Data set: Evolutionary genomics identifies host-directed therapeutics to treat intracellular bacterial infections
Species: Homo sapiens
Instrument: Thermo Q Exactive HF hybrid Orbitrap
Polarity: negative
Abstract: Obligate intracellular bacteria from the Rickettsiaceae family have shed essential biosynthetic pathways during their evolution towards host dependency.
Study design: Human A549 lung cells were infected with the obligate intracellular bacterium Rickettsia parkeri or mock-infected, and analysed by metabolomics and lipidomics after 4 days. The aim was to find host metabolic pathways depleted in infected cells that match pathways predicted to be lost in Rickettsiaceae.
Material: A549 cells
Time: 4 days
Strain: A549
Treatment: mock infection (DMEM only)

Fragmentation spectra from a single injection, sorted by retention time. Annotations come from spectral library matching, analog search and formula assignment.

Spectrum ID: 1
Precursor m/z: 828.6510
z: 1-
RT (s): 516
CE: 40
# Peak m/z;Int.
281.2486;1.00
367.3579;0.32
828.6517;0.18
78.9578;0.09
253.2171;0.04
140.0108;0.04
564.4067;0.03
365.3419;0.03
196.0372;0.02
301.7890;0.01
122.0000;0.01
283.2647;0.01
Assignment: Head-group and chain ions give phosphatidylethanolamine: PE 18:1_24:0, C47H92NO8P, [M-H]-. Double-bond positions are not determined.
Annotated peaks: 140.0108 C2H7NO4P-; 253.2171 C16H29O2-; 281.2486 C18H33O2-; 367.3579 C24H47O2-; 828.6517 C47H91NO8P- precursor

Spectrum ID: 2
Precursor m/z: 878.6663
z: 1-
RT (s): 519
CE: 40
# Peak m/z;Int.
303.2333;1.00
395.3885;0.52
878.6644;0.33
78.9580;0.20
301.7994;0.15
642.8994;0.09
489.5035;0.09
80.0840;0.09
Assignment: C51H93NO8P-; most likely C51H94NO8P as [M-H]-. No structure assigned.
Annotated peaks: 78.9580 O3P-; 303.2333 C20H31O2-; 395.3885 C26H51O2-; 489.5035 C34H65O-; 878.6644 C51H93NO8P- precursor

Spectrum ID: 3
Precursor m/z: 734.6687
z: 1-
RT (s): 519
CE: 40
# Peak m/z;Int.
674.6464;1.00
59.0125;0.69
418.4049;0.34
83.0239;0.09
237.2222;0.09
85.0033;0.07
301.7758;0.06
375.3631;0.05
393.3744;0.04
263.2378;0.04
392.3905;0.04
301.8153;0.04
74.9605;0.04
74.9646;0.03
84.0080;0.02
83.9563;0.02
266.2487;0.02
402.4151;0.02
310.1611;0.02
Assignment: Ion formula C46H88NO5-; adduct and structure open.
Annotated peaks: 237.2222 C16H29O-; 263.2378 C18H31O-; 375.3631 C26H47O-; 392.3905 C26H50NO-; 393.3744 C26H49O2-; 418.4049 C28H52NO-; 674.6464 C44H84NO3- loss of C2H4O2

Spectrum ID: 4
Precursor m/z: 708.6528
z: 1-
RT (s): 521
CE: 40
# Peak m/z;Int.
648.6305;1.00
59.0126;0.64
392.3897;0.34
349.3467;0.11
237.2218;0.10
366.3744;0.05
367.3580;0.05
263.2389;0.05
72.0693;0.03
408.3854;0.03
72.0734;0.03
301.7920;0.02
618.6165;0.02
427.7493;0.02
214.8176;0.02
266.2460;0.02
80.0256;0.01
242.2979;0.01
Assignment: [M+CH3COO]- of Cer 42:1;O2, C42H83NO3; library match, given at the level the spectrum supports. Sum composition; the individual chains are not resolved. Compound class: ceramide.
Annotated peaks: 237.2218 C16H29O-; 349.3467 C24H45O-; 366.3744 C24H48NO-; 367.3580 C24H47O2-; 392.3897 C26H50NO-; 408.3854 C26H50NO2-; 648.6305 C42H82NO3- loss of C2H4O2

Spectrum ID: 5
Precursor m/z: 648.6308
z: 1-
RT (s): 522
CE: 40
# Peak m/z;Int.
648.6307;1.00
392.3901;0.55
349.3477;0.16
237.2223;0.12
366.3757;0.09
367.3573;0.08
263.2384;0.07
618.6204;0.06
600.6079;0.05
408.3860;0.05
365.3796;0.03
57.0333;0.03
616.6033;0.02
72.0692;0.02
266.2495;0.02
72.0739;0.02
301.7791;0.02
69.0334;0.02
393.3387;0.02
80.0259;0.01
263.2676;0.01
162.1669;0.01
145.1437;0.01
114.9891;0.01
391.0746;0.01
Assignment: [M-H]- of C42H83NO3. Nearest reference: Cer 42:1;O2; the fit is partial. Belongs to ceramide. May be an in-source fragment of 4.
Annotated peaks: 237.2223 C16H29O-; 263.2384 C18H31O-; 266.2495 C17H32NO-; 349.3477 C24H45O-; 367.3573 C24H47O2-; 392.3901 C26H50NO-; 616.6033 C41H78NO2- loss of CH4O; 648.6307 C42H82NO3- precursor
